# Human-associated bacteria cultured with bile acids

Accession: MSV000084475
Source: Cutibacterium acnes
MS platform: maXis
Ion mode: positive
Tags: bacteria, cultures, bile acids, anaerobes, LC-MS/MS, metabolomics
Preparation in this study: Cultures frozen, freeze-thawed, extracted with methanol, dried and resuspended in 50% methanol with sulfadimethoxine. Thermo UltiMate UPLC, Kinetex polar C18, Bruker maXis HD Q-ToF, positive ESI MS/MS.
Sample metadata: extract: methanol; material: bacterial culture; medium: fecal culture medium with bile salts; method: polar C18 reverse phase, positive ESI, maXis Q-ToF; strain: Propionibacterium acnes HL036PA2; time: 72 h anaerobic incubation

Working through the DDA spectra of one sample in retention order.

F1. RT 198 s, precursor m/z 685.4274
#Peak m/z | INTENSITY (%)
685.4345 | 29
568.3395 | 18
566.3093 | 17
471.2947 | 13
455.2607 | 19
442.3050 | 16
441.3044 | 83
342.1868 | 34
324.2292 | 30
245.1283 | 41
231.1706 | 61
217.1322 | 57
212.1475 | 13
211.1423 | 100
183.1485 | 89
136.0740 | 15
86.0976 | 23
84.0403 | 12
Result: Ion C36H57N6O7+, likely [M+H]+ of C36H56N6O7; structure open. Class: Polypeptides. Confidence 0.94.
Peak assignments: 136.0740 = C6H8N4+•; 183.1485 = C10H19N2O+; 217.1322 = C13H17N2O+; 231.1706 = C11H23N2O3+; 245.1283 = C14H17N2O2+; 342.1868 = C15H26N4O5+•; 441.3044 = C22H41N4O5+; 455.2607 = C20H35N6O6+; 471.2947 = C26H39N4O4+; 566.3093 = C33H44NO7+
Candidates for C36H56N6O7 [M+H]+, with the chance of each: CCC(C)C(NC(=O)C(NC(=O)C1CCCN1C(=O)C(Cc1ccccc1)NC(=O)C1CCCN1)C(C)CC)C(=O)NC(C(=O)O)C(C)C: 0.30; none of these: 0.70

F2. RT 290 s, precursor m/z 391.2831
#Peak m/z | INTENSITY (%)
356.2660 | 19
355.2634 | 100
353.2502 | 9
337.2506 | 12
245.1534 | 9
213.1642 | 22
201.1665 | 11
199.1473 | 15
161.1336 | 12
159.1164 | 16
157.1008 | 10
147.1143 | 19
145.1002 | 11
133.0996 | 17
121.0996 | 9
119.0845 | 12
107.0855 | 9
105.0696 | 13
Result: Ion formula C24H39O4+; adduct and structure open. Confidence 1.00.
Peak assignments: 105.0696 = C8H9+; 107.0855 = C8H11+; 119.0845 = C9H11+; 145.1002 = C11H13+; 157.1008 = C12H13+; 159.1164 = C12H15+; 199.1473 = C15H19+; 213.1642 = C16H21+; 245.1534 = C16H21O2+; 337.2506 = C24H33O+ (3 H2O lost); 355.2634 = C24H35O2+ (2 H2O lost)

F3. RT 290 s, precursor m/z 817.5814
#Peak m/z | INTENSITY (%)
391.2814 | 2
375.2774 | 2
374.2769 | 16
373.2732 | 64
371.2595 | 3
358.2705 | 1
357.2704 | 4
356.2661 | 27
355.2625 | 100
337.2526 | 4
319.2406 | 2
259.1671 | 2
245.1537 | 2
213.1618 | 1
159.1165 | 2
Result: Ion formula C48H81O10+; adduct and structure open. Class: Steroids and steroid derivatives. Confidence 1.00.
Peak assignments: 337.2526 = C24H33O+; 355.2625 = C24H35O2+; 373.2732 = C24H37O3+
Candidates for C24H40O5 [2M+H]+, with the chance of each: cholic acid, CC(CCC(=O)O)C1CCC2C3C(O)CC4CC(O)CCC4(C)C3CC(O)C12C: 0.30; none of these: 0.70

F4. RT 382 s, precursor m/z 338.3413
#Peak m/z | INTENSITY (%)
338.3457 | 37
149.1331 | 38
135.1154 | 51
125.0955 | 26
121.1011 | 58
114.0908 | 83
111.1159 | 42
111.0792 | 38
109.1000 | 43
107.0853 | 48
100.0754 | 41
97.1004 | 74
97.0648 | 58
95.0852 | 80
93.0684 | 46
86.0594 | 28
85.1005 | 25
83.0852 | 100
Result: Tentative: FA 22:1 amide (C22H43NO, [M+H]+).
Peak assignments: 83.0852 = C6H11+; 85.1005 = C6H13+; 86.0594 = C4H8NO+; 95.0852 = C7H11+; 97.0648 = C6H9O+; 97.1004 = C7H13+; 100.0754 = C5H10NO+; 107.0853 = C8H11+; 109.1000 = C8H13+; 111.0792 = C7H11O+; 111.1159 = C8H15+; 114.0908 = C6H12NO+; 121.1011 = C9H13+; 125.0955 = C8H13O+; 135.1154 = C10H15+

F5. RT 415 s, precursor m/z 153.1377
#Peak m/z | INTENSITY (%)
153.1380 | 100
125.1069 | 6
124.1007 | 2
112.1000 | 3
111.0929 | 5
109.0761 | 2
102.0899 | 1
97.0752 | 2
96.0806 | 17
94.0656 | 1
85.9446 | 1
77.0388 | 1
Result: Ion formula C9H17N2+; adduct and structure open. Class: Azepanes. Confidence 1.00.
Peak assignments: 77.0388 = C6H5+ (C3H12N2 lost); 94.0656 = C6H8N+ (C3H9N lost); 96.0806 = C6H10N+ (C3H7N lost); 97.0752 = C5H9N2+ (C4H8 lost); 109.0761 = C6H9N2+ (C3H8 lost); 125.1069 = C7H13N2+ (C2H4 lost); 153.1380 = C9H17N2+ precursor
